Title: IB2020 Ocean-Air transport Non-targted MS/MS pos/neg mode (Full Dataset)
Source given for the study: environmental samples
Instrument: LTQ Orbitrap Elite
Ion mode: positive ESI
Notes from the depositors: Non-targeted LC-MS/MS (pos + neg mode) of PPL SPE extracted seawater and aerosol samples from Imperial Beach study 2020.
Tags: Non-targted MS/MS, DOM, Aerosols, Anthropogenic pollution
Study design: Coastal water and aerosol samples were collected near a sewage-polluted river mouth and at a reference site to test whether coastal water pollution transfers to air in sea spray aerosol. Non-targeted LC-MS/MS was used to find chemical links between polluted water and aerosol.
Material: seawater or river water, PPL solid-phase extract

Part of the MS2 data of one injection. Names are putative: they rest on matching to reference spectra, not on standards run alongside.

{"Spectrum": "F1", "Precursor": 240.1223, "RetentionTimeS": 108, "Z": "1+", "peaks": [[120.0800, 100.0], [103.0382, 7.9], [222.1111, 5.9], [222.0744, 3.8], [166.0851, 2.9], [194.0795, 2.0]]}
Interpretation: Likely formula C12H17NO4 ([M+H]+, ion C12H18NO4+).
Ranked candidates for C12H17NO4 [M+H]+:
2,3-dihydroxypropyl (2S)-2-amino-3-phenylpropanoate, NC(Cc1ccccc1)C(=O)OCC(O)CO (0.42)
NC(Cc1ccccc1)C(=O)OC(CO)CO (in silico) (0.04)
none of these (0.54)
Peak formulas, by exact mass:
222.1111: C12H16NO3+ loss of H2O
120.0800: C8H10N+
103.0382: C4H7O3+

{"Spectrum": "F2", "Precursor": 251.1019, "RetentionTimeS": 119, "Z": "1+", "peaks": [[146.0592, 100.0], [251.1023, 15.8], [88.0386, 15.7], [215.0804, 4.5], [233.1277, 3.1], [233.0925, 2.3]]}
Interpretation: Likely formula C12H14N2O4 ([M+H]+, ion C12H15N2O4+).
Ranked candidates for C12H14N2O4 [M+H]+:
COC(=O)C(N)CC1(O)C(=O)Nc2ccccc21 (in silico) (0.10)
none of these (0.90)
Peak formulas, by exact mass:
251.1023: C12H15N2O4+ precursor
215.0804: C12H11N2O2+ loss of 2 H2O
146.0592: C9H8NO+
88.0386: C3H6NO2+

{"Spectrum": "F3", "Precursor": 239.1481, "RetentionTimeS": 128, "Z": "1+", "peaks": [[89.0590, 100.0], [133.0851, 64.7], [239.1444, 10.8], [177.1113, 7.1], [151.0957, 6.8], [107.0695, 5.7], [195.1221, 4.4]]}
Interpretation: Ion formula C10H23O6+; adduct and structure open. May be an in-source fragment.
Peak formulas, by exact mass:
195.1221: C8H19O5+ loss of C2H4O
177.1113: C8H17O4+ loss of C2H6O2
151.0957: C6H15O4+ loss of C4H8O2
133.0851: C6H13O3+
107.0695: C4H11O3+
89.0590: C4H9O2+

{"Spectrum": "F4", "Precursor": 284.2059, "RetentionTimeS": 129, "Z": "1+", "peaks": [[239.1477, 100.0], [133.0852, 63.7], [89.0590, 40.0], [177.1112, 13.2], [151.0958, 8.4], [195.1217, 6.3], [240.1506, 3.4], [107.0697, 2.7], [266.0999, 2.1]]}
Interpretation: Likely formula C12H26O6 ([M+NH4]+, ion C12H30NO6+).
Ranked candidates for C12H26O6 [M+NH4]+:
3,6,9,12,15-Pentaoxaheptadecan-1-ol, CCOCCOCCOCCOCCOCCO (0.52)
none of these (0.48)
Peak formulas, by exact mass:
239.1477: C10H23O6+ loss of C2H7N
195.1217: C8H19O5+ loss of C4H11NO
151.0958: C6H15O4+
133.0852: C6H13O3+
89.0590: C4H9O2+

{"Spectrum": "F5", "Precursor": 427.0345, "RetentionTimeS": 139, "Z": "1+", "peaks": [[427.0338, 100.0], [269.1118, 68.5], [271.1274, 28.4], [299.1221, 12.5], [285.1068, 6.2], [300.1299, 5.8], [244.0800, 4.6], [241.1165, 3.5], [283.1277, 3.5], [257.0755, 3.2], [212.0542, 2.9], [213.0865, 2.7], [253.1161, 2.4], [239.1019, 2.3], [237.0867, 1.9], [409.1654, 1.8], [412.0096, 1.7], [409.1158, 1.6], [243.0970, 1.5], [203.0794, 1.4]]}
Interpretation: No confident match or formula.

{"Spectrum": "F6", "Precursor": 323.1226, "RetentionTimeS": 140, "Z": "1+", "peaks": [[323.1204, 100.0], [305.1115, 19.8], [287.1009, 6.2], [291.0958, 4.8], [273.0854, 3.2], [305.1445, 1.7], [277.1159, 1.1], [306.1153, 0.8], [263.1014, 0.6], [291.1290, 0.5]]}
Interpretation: Ion formula C15H19N2O6+; adduct and structure open.
Peak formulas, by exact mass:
323.1204: C15H19N2O6+ precursor
305.1115: C15H17N2O5+ loss of H2O
291.0958: C14H15N2O5+ loss of CH4O
287.1009: C15H15N2O4+ loss of 2 H2O
277.1159: C14H17N2O4+ loss of CH2O2
273.0854: C14H13N2O4+ loss of CH6O2

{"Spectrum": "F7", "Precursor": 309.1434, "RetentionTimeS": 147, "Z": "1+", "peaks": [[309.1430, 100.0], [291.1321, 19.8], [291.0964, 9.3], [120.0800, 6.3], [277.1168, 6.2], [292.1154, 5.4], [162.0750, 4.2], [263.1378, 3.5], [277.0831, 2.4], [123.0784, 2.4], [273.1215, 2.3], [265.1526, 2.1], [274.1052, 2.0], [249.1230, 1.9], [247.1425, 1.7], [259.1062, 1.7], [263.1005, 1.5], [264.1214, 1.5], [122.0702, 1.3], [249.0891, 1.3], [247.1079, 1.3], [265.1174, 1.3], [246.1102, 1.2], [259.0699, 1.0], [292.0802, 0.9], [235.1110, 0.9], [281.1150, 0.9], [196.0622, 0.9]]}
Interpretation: Ion formula C15H21N2O5+; adduct and structure open.
Peak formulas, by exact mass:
309.1430: C15H21N2O5+ precursor
292.1154: C15H18NO5+ loss of NH3
291.1321: C15H19N2O4+ loss of H2O
277.1168: C14H17N2O4+ loss of CH4O
274.1052: C15H16NO4+ loss of H2O + NH3
273.1215: C15H17N2O3+ loss of 2 H2O
265.1526: C14H21N2O3+ loss of CO2
265.1174: C13H17N2O4+ loss of C2H4O
264.1214: C14H18NO4+ loss of CH3NO
263.1378: C14H19N2O3+ loss of CH2O2
263.1005: C13H15N2O4+ loss of C2H6O
259.1062: C14H15N2O3+ loss of CH6O2
247.1425: C14H19N2O2+ loss of CH2O3
246.1102: C14H16NO3+ loss of CH5NO2
162.0750: C6H12NO4+
120.0800: C8H10N+

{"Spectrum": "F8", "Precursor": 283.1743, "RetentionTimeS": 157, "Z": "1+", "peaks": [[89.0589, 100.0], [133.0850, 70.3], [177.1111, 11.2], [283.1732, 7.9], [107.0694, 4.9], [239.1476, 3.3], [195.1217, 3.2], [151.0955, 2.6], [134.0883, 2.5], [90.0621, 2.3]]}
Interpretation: [M+H]+ of Hexaethylene glycol (C12H26O7); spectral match. C(O)COCCOCCOCCOCCOCCO.
Peak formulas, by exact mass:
283.1732: C12H27O7+ precursor
239.1476: C10H23O6+ loss of C2H4O
195.1217: C8H19O5+ loss of C4H8O2
177.1111: C8H17O4+
151.0955: C6H15O4+
133.0850: C6H13O3+
89.0589: C4H9O2+

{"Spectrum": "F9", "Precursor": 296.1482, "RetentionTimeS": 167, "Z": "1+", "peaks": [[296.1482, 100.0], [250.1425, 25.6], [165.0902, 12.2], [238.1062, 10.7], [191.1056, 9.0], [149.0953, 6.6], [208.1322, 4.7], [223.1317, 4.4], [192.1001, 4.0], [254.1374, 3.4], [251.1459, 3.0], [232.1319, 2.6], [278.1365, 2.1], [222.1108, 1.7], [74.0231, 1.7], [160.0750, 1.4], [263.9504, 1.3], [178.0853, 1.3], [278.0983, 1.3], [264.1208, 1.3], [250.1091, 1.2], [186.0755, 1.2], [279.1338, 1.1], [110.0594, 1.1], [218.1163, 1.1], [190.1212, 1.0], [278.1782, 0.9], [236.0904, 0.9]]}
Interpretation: Likely formula C15H21NO5 ([M+H]+, ion C15H22NO5+).
Peak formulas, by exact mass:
296.1482: C15H22NO5+ precursor
278.1365: C15H20NO4+ loss of H2O
264.1208: C14H18NO4+ loss of CH4O
254.1374: C13H20NO4+ loss of C2H2O
250.1425: C14H20NO3+ loss of CH2O2
238.1062: C12H16NO4+ loss of C3H6O
232.1319: C14H18NO2+ loss of CH2O2 + H2O
223.1317: C13H19O3+ loss of C2H3NO2
222.1108: C12H16NO3+ loss of C3H6O2
218.1163: C13H16NO2+ loss of C2H6O3
208.1322: C12H18NO2+ loss of C3H4O3
192.1001: C11H14NO2+
191.1056: C12H15O2+
190.1212: C12H16NO+
186.0755: C8H12NO4+
178.0853: C10H12NO2+
165.0902: C10H13O2+
160.0750: C10H10NO+
149.0953: C10H13O+
110.0594: C6H8NO+
74.0231: C2H4NO2+

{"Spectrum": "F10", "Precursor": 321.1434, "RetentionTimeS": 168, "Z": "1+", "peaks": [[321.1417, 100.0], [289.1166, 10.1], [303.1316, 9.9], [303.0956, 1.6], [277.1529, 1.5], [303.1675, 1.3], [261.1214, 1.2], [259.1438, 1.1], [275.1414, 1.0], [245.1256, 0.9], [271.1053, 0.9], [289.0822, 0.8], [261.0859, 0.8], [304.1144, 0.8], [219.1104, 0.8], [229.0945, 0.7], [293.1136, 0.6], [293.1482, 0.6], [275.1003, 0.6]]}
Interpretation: Ion formula C16H21N2O5+; adduct and structure open.
Peak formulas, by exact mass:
321.1417: C16H21N2O5+ precursor
303.1316: C16H19N2O4+ loss of H2O
293.1482: C15H21N2O4+ loss of CO
289.1166: C15H17N2O4+ loss of CH4O
277.1529: C15H21N2O3+ loss of CO2
275.1003: C14H15N2O4+ loss of C2H6O
271.1053: C15H15N2O3+ loss of CH6O2
261.1214: C14H17N2O3+ loss of C2H4O2
261.0859: C13H13N2O4+ loss of C3H8O
219.1104: C12H15N2O2+

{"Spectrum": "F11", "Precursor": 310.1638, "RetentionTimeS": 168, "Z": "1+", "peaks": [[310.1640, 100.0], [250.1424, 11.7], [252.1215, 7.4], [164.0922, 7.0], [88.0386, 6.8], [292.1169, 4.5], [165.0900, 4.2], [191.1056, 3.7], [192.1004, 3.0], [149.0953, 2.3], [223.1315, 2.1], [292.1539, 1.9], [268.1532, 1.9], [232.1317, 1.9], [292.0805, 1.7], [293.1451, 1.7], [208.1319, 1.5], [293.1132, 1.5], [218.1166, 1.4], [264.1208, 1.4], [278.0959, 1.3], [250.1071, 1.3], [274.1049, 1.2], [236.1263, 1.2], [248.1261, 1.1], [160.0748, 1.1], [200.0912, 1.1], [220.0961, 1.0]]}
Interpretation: Ion formula C16H24NO5+; adduct and structure open.
Peak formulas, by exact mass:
310.1640: C16H24NO5+ precursor
268.1532: C14H22NO4+ loss of C2H2O
264.1208: C14H18NO4+ loss of C2H6O
252.1215: C13H18NO4+ loss of C3H6O
250.1424: C14H20NO3+ loss of C2H4O2
248.1261: C14H18NO3+ loss of C2H6O2
236.1263: C13H18NO3+ loss of C3H6O2
232.1317: C14H18NO2+ loss of C2H6O3
223.1315: C13H19O3+ loss of C3H5NO2
220.0961: C12H14NO3+ loss of C4H10O2
218.1166: C13H16NO2+ loss of C3H8O3
208.1319: C12H18NO2+
200.0912: C9H14NO4+
192.1004: C11H14NO2+
191.1056: C12H15O2+
165.0900: C10H13O2+
160.0748: C10H10NO+
149.0953: C10H13O+
88.0386: C3H6NO2+

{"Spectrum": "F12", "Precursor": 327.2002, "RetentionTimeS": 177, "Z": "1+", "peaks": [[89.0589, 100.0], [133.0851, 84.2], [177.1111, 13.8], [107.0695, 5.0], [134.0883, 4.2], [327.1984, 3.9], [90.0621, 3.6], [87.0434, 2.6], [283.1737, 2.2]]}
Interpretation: Ion formula C14H31O8+; adduct and structure open. Class: Organooxygen compounds.
Peak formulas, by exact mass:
327.1984: C14H31O8+ precursor
177.1111: C8H17O4+
133.0851: C6H13O3+
107.0695: C4H11O3+
89.0589: C4H9O2+

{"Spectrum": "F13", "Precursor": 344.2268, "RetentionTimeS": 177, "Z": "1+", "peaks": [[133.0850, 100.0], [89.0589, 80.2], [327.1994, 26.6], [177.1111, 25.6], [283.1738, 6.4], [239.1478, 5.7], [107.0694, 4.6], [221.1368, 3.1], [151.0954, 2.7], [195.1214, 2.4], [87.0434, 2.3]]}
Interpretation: [M+NH4]+ of C14H30O8: heptaethylene glycol, OCCOCCOCCOCCOCCOCCOCCO. Class: Organooxygen compounds.
Ranked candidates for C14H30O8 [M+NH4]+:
heptaethylene glycol, OCCOCCOCCOCCOCCOCCOCCO (0.96)
none of these (0.04)
Peak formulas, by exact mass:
327.1994: C14H31O8+ loss of NH3
283.1738: C12H27O7+ loss of C2H7NO
239.1478: C10H23O6+
177.1111: C8H17O4+
133.0850: C6H13O3+
107.0694: C4H11O3+
89.0589: C4H9O2+

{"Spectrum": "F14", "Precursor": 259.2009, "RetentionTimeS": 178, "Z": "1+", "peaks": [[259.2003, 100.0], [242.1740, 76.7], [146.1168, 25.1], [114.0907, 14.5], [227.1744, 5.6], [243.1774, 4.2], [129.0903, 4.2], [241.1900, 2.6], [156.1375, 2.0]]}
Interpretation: Likely formula C13H26N2O3 ([M+H]+, ion C13H27N2O3+).
Ranked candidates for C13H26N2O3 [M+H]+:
methyl 6-(6-aminohexanoylamino)hexanoate, COC(=O)CCCCCNC(=O)CCCCCN (in silico) (0.21)
none of these (0.79)
Peak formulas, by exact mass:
259.2003: C13H27N2O3+ precursor
242.1740: C13H24NO3+ loss of NH3
227.1744: C12H23N2O2+ loss of CH4O
146.1168: C7H16NO2+
129.0903: C7H13O2+
114.0907: C6H12NO+

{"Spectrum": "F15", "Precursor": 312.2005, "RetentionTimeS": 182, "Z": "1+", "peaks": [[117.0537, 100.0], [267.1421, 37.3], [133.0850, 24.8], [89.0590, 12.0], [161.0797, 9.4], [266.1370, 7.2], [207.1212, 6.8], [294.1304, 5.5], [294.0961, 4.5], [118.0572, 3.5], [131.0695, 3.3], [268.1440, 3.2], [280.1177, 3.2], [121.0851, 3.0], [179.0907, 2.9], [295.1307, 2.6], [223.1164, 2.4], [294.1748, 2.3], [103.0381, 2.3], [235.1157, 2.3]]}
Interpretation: Likely formula C13H26O7 ([M+NH4]+, ion C13H30NO7+).
Ranked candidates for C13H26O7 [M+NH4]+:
CCOCCOCCOCCOCCOCC(=O)OC (0.08)
CCOC(=O)CCOCCOCCOCCOCCO (0.07)
none of these (0.85)
Peak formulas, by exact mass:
267.1421: C11H23O7+ loss of C2H7N
207.1212: C9H19O5+
161.0797: C7H13O4+
133.0850: C6H13O3+
117.0537: C5H9O3+
89.0590: C4H9O2+

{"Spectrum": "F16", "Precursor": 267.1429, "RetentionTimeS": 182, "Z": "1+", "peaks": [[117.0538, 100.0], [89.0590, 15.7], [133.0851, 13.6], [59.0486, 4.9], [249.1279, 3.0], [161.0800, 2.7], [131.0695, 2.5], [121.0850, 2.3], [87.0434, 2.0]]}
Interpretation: Ion formula C11H23O7+; adduct and structure open.
Peak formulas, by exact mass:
133.0851: C6H13O3+
117.0538: C5H9O3+
89.0590: C4H9O2+
59.0486: C3H7O+

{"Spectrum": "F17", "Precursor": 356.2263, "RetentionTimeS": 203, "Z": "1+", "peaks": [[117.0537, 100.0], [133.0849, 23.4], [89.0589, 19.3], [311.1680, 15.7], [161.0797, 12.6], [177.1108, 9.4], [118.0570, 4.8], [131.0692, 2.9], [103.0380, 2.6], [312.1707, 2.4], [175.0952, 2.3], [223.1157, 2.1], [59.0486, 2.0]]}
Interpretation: Likely formula C15H30O8 ([M+NH4]+, ion C15H34NO8+).
Ranked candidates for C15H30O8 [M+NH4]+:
CCOCCOCCOCCOCCOCCOCC(=O)OC (0.30)
CCOC(=O)CCOCCOCCOCCOCCOCCO (0.04)
none of these (0.66)
Peak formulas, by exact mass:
311.1680: C13H27O8+ loss of C2H7N
177.1108: C8H17O4+
161.0797: C7H13O4+
133.0849: C6H13O3+
117.0537: C5H9O3+
89.0589: C4H9O2+

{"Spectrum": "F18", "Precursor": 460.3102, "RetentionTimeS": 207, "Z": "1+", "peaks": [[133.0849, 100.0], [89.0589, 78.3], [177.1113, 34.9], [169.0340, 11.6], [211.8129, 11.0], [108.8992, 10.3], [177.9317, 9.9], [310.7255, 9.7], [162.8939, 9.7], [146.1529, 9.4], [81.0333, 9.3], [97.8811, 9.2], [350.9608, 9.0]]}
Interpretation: Likely formula C20H42O10 ([M+NH4]+, ion C20H46NO10+). Class: Organooxygen compounds.
Ranked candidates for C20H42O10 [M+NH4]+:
OCCOCCOCCOCCOCCCCOCCOCCOCCOCCO (0.48)
PEG-10EO, CCOCCOCCOCCOCCOCCOCCOCCOCCOCCO (0.08)
none of these (0.44)
Peak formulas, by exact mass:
177.1113: C8H17O4+
169.0340: C4H9O7+
133.0849: C6H13O3+
89.0589: C4H9O2+
81.0333: C5H5O+

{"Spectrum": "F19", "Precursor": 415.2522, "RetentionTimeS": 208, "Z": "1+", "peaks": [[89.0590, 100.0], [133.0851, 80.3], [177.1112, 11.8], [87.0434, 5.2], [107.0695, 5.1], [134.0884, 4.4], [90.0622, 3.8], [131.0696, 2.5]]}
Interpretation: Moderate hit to Nonaethylene glycol, OCCOCCOCCOCCOCCOCCOCCOCCOCCO; C18H38O10 as [M+H]+. The formula is firmer than the structure.
Peak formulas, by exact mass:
177.1112: C8H17O4+
133.0851: C6H13O3+
131.0696: C6H11O3+
107.0695: C4H11O3+
89.0590: C4H9O2+
87.0434: C4H7O2+

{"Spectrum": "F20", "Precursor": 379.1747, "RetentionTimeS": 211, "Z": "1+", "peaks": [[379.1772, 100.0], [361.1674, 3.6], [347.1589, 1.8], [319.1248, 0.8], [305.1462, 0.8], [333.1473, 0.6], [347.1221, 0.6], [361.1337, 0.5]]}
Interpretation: Not annotated.

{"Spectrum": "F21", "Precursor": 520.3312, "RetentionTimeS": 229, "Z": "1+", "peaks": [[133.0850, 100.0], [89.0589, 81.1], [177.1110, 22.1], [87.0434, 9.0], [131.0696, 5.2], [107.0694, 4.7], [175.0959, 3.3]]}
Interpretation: Neutral formula C22H46O12 ([M+NH4]+); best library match undecaethylene glycol, SMILES OCCOCCOCCOCCOCCOCCOCCOCCOCCOCCOCCO.
Peak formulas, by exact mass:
177.1110: C8H17O4+
175.0959: C8H15O4+
133.0850: C6H13O3+
131.0696: C6H11O3+
89.0589: C4H9O2+
87.0434: C4H7O2+

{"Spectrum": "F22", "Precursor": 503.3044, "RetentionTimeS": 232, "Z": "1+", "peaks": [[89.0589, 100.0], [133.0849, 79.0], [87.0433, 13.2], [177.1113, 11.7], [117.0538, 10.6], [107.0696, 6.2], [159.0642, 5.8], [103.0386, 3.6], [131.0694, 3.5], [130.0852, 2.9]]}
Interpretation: undecaethylene glycol, C22H46O12, [M+H]+, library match (level 2). SMILES OCCOCCOCCOCCOCCOCCOCCOCCOCCOCCOCCO.
Peak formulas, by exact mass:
177.1113: C8H17O4+
133.0849: C6H13O3+
131.0694: C6H11O3+
107.0696: C4H11O3+
89.0589: C4H9O2+
87.0433: C4H7O2+
